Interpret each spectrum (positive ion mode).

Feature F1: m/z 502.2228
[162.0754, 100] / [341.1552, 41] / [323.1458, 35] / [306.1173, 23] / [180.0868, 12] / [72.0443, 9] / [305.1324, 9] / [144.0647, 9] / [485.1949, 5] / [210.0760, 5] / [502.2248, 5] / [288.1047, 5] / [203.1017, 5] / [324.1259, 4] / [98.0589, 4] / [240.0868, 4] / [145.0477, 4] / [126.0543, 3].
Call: Ion C18H36N3O13+, likely [M+H]+ of C18H35N3O13; structure open. Likely class: Organooxygen compounds. Estimated probability 0.97. Eluted at 1.0 min.
Assigned peaks: m/z 72.0443 C3H6NO+; m/z 98.0589 C5H8NO+; m/z 144.0647 C6H10NO3+; m/z 162.0754 C6H12NO4+; m/z 180.0868 C6H14NO5+; m/z 203.1017 C8H15N2O4+; m/z 210.0760 C10H12NO4+; m/z 306.1173 C12H20NO8+ loss of C6H16N2O5; m/z 341.1552 C12H25N2O9+ loss of C6H11NO4; m/z 502.2248 C18H36N3O13+ precursor
Ranked candidates for C18H35N3O13 [M+H]+: Chitintriose, NC(C=O)C(O)C(OC1OC(CO)C(OC2OC(CO)C(O)C(O)C2N)C(O)C1N)C(O)CO, p=0.17; Glucosaminide, NC1C(OC2C(CO)OC(OC3C(CO)OC(O)C(N)C3O)C(N)C2O)OC(CO)C(O)C1O, p=0.14; none of these, p=0.69

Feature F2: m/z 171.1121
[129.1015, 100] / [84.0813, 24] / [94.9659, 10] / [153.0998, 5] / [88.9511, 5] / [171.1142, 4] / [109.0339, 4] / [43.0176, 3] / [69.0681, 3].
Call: Composition C8H15N2O2+; not identified further. Likely class: Carboxylic acids and derivatives. Estimated probability 1.00. Eluted at 1.7 min.
Assigned peaks: m/z 84.0813 C5H10N+ loss of C3H5NO2; m/z 129.1015 C6H13N2O+ loss of C2H2O; m/z 171.1142 C8H15N2O2+ precursor

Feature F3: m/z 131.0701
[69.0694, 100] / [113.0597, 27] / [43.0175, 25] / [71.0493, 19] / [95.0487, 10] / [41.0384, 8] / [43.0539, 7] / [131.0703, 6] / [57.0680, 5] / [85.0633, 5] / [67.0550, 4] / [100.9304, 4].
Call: Putatively Mevalolactone (C6H10O3, [M+H]+): CC1(O)CCOC(=O)C1. Belongs to Organoheterocyclic compounds > Lactones. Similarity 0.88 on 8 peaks. Eluted at 1.5 min.
Assigned peaks: m/z 41.0384 C3H5+ loss of C3H6O3; m/z 43.0175 C2H3O+ loss of C4H8O2; m/z 43.0539 C3H7+ loss of C3H4O3; m/z 67.0550 C5H7+ loss of CH2O2 + H2O; m/z 69.0694 C5H9+ loss of CH2O3; m/z 71.0493 C4H7O+ loss of C2H4O2; m/z 95.0487 C6H7O+ loss of 2 H2O; m/z 113.0597 C6H9O2+ loss of H2O; m/z 131.0703 C6H11O3+ precursor

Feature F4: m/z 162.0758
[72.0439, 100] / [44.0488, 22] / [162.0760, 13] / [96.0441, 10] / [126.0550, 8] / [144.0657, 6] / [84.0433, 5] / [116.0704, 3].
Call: Composition C6H12NO4+; not identified further. May be an in-source fragment. Estimated probability 0.99. Eluted at 0.9 min.
Assigned peaks: m/z 44.0488 C2H6N+ loss of C4H6O4; m/z 72.0439 C3H6NO+ loss of C3H6O3; m/z 84.0433 C4H6NO+ loss of C2H6O3; m/z 96.0441 C5H6NO+ loss of CH6O3; m/z 126.0550 C6H8NO2+ loss of 2 H2O; m/z 144.0657 C6H10NO3+ loss of H2O; m/z 162.0760 C6H12NO4+ precursor

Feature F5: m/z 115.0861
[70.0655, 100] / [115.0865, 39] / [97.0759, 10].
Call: Composition C5H11N2O+; not identified further. Estimated probability 1.00. Eluted at 1.3 min.
Assigned peaks: m/z 70.0655 C4H8N+ loss of CH3NO; m/z 97.0759 C5H9N2+ loss of H2O; m/z 115.0865 C5H11N2O+ precursor

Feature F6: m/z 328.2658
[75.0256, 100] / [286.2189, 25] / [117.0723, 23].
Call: No annotation. Eluted at 0.9 min.

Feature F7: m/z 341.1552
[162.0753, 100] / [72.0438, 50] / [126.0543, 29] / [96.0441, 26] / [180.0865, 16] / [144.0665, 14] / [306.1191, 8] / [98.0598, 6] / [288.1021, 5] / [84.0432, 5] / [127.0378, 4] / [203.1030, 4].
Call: Ion C12H25N2O9+, likely [M+H]+ of C12H24N2O9; structure open. Likely class: Organooxygen compounds. Estimated probability 0.99. Eluted at 1.0 min.
Assigned peaks: m/z 72.0438 C3H6NO+; m/z 96.0441 C5H6NO+; m/z 98.0598 C5H8NO+; m/z 126.0543 C6H8NO2+; m/z 127.0378 C6H7O3+; m/z 162.0753 C6H12NO4+ loss of C6H13NO5; m/z 180.0865 C6H14NO5+ loss of C6H11NO4; m/z 203.1030 C8H15N2O4+ loss of C4H10O5
Ranked candidates for C12H24N2O9 [M+H]+: Glycan Chitobiose, NC1C(OC2C(CO)OC(O)C(N)C2O)OC(CO)C(O)C1O, p=0.30; beta-GlcpN-(1->3)-GlcpN, NC1C(OC2C(N)C(O)OC(CO)C2O)OC(CO)C(O)C1O, p=0.08; lactosediamine, NC(C=O)C(O)C(OC1OC(CO)C(O)C(O)C1N)C(O)CO, p=0.06; NC1C(OC2OC(CO)C(O)C(O)C2N)OC(CO)C(O)C1O, p=0.04; NC1C(OC2C(O)CC(N)(O)OC2CO)OC(CO)C(O)C1O, p=0.04; none of these, p=0.48

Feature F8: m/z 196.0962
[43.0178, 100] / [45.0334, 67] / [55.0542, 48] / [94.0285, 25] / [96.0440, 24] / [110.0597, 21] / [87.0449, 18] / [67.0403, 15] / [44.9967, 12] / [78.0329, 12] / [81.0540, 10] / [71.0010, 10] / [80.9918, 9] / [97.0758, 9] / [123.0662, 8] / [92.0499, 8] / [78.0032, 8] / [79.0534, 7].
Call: Composition C10H14NO3+; not identified further. Estimated probability 0.99. Eluted at 1.3 min.
Assigned peaks: m/z 43.0178 C2H3O+ loss of C8H11NO2; m/z 44.9967 CHO2+ loss of C9H13NO; m/z 45.0334 C2H5O+ loss of C8H9NO2; m/z 55.0542 C4H7+ loss of C6H7NO3; m/z 78.0329 C5H4N+ loss of C5H10O3; m/z 79.0534 C6H7+ loss of C4H7NO3; m/z 87.0449 C4H7O2+ loss of C6H7NO; m/z 92.0499 C6H6N+ loss of C4H8O3; m/z 94.0285 C5H4NO+ loss of C5H10O2; m/z 96.0440 C5H6NO+ loss of C5H8O2; m/z 110.0597 C6H8NO+ loss of C4H6O2

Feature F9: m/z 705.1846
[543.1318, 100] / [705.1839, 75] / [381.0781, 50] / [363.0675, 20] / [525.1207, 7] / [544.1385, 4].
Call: Ion C27H38NaO20+, likely [M+Na]+ of C27H38O20; structure open. Estimated probability 0.96. Eluted at 1.1 min.
Assigned peaks: m/z 363.0675 C15H16NaO9+; m/z 381.0781 C15H18NaO10+; m/z 525.1207 C21H26NaO14+ loss of C6H12O6; m/z 543.1318 C21H28NaO15+ loss of C6H10O5; m/z 705.1839 C27H38NaO20+ precursor

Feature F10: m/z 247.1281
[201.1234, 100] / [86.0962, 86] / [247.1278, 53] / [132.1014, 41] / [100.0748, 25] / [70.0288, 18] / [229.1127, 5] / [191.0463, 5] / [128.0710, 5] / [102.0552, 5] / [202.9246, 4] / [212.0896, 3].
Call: Ion C10H19N2O5+, likely [M+H]+ of C10H18N2O5; structure open. Estimated probability 0.96. Eluted at 1.8 min.
Assigned peaks: m/z 70.0288 C3H4NO+ loss of C7H15NO4; m/z 86.0962 C5H12N+ loss of C5H7NO5; m/z 100.0748 C5H10NO+ loss of C5H9NO4; m/z 102.0552 C4H8NO2+ loss of C6H11NO3; m/z 128.0710 C6H10NO2+ loss of C4H9NO3; m/z 132.1014 C6H14NO2+ loss of C4H5NO3; m/z 201.1234 C9H17N2O3+ loss of CH2O2; m/z 247.1278 C10H19N2O5+ precursor
Ranked candidates for C10H18N2O5 [M+H]+: beta-Aspartylleucine, CC(C)CC(NC(=O)CC(N)C(=O)O)C(=O)O, p=0.43; Asp-Ile, CCC(C)C(NC(=O)C(N)CC(=O)O)C(=O)O, p=0.03; none of these, p=0.54

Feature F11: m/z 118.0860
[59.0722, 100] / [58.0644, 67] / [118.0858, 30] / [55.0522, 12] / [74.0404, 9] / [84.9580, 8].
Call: Composition C5H12NO2+; not identified further. Estimated probability 1.00. Eluted at 0.8 min.
Assigned peaks: m/z 58.0644 C3H8N+ loss of C2H4O2; m/z 118.0858 C5H12NO2+ precursor

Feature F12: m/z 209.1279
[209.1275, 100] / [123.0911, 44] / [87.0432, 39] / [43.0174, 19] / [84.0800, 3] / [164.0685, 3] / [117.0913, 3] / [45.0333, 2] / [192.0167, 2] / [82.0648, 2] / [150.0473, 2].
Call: Composition C11H17N2O2+; not identified further. Estimated probability 0.99. Eluted at 1.4 min.
Assigned peaks: m/z 43.0174 C2H3O+ loss of C9H14N2O; m/z 45.0333 C2H5O+ loss of C9H12N2O; m/z 84.0800 C5H10N+ loss of C6H7NO2; m/z 87.0432 C4H7O2+ loss of C7H10N2; m/z 117.0913 C6H13O2+ loss of C5H4N2; m/z 123.0911 C7H11N2+ loss of C4H6O2; m/z 209.1275 C11H17N2O2+ precursor
Ranked candidates for C11H17N2O2 [M]+: CC(=O)OCC[n+]1ccc(N(C)C)cc1 (in silico), p=0.13; CN(C)c1cc[n+](CCCC(=O)O)cc1 (in silico), p=0.03; none of these, p=0.84

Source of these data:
Sample origin: Penicillium atrosanguineum
Acquired on: 6545 Q-TOF LC/MS
Preparation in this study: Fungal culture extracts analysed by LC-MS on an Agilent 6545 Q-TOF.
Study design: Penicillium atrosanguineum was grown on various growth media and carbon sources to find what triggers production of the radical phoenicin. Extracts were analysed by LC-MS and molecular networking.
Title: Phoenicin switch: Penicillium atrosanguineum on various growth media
